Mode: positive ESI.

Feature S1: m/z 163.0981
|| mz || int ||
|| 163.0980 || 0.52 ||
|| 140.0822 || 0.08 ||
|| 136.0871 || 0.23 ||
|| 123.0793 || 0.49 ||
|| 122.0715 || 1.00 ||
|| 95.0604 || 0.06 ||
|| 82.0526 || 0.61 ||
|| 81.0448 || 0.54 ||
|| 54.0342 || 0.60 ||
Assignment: Composition C8H11N4+; not identified further. Retention time: 590 s.
Annotated peaks: m/z 54.0342 C3H4N+ (C5H7N3 lost); m/z 81.0448 C4H5N2+ (C4H6N2 lost); m/z 95.0604 C5H7N2+ (C3H4N2 lost); m/z 122.0715 C6H8N3+ (C2H3N lost); m/z 123.0793 C6H9N3+•; m/z 136.0871 C7H10N3+ (HCN lost); m/z 163.0980 C8H11N4+ (precursor)

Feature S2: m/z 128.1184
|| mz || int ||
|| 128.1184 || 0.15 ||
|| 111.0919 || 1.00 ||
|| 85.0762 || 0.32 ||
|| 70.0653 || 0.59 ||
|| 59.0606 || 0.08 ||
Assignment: Composition C6H14N3+; not identified further. Retention time: 590 s.
Possible structures for C6H13N3 [M+H]+ (probability): 2-(2-methyl-4,5-dihydroimidazol-1-yl)ethanamine, CC1=NCCN1CCN (0.10); other (0.90)
Annotated peaks: m/z 59.0606 C2H7N2+ (C4H7N lost); m/z 70.0653 C4H8N+ (C2H6N2 lost); m/z 85.0762 C4H9N2+ (C2H5N lost); m/z 111.0919 C6H11N2+ (NH3 lost); m/z 128.1184 C6H14N3+ (precursor)

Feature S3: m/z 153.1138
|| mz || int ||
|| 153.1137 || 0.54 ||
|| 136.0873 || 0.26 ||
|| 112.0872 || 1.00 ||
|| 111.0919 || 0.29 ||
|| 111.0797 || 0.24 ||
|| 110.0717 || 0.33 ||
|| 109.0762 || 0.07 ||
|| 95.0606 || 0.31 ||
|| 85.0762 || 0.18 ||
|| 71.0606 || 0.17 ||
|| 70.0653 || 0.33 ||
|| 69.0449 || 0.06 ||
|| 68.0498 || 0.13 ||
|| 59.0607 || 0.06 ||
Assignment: Composition C7H13N4+; not identified further. Retention time: 591 s.
Annotated peaks: m/z 59.0607 C2H7N2+ (C5H6N2 lost); m/z 68.0498 C4H6N+ (C3H7N3 lost); m/z 69.0449 C3H5N2+ (C4H8N2 lost); m/z 70.0653 C4H8N+ (C3H5N3 lost); m/z 71.0606 C3H7N2+ (C4H6N2 lost); m/z 85.0762 C4H9N2+ (C3H4N2 lost); m/z 95.0606 C5H7N2+ (C2H6N2 lost); m/z 109.0762 C6H9N2+ (CH4N2 lost); m/z 110.0717 C5H8N3+ (C2H5N lost); m/z 111.0919 C6H11N2+ (CH2N2 lost); m/z 112.0872 C5H10N3+ (C2H3N lost); m/z 136.0873 C7H10N3+ (NH3 lost); m/z 153.1137 C7H13N4+ (precursor)

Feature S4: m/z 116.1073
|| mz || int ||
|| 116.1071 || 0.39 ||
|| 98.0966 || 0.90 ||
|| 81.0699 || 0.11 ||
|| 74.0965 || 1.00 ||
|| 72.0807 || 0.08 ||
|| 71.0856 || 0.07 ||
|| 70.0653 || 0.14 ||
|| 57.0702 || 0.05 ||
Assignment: Composition C6H14NO+; not identified further. Retention time: 592 s.
Annotated peaks: m/z 57.0702 C4H9+ (C2H5NO lost); m/z 70.0653 C4H8N+ (C2H6O lost); m/z 71.0856 C5H11+ (CH3NO lost); m/z 72.0807 C4H10N+ (C2H4O lost); m/z 74.0965 C4H12N+ (C2H2O lost); m/z 81.0699 C6H9+ (H2O + NH3 lost); m/z 98.0966 C6H12N+ (H2O lost); m/z 116.1071 C6H14NO+ (precursor)

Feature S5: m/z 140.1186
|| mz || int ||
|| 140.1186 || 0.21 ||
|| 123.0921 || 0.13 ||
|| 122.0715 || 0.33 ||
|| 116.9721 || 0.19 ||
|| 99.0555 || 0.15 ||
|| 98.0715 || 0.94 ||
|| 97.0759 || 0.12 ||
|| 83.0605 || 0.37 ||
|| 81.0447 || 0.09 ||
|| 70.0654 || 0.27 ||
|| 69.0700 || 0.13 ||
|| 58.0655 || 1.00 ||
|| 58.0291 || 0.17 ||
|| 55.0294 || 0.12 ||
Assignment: Ion C7H14N3+, likely [M+H]+ of C7H13N3; structure open. Retention time: 591 s.
Annotated peaks: m/z 55.0294 C2H3N2+ (C5H11N lost); m/z 58.0655 C3H8N+ (C4H6N2 lost); m/z 69.0700 C5H9+ (C2H5N3 lost); m/z 70.0654 C4H8N+ (C3H6N2 lost); m/z 81.0447 C4H5N2+ (C3H9N lost); m/z 83.0605 C4H7N2+ (C3H7N lost); m/z 97.0759 C5H9N2+ (C2H5N lost); m/z 98.0715 C4H8N3+ (C3H6 lost); m/z 123.0921 C7H11N2+ (NH3 lost); m/z 140.1186 C7H14N3+ (precursor)

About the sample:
Species: Mus musculus
MS platform: Q Exactive
Data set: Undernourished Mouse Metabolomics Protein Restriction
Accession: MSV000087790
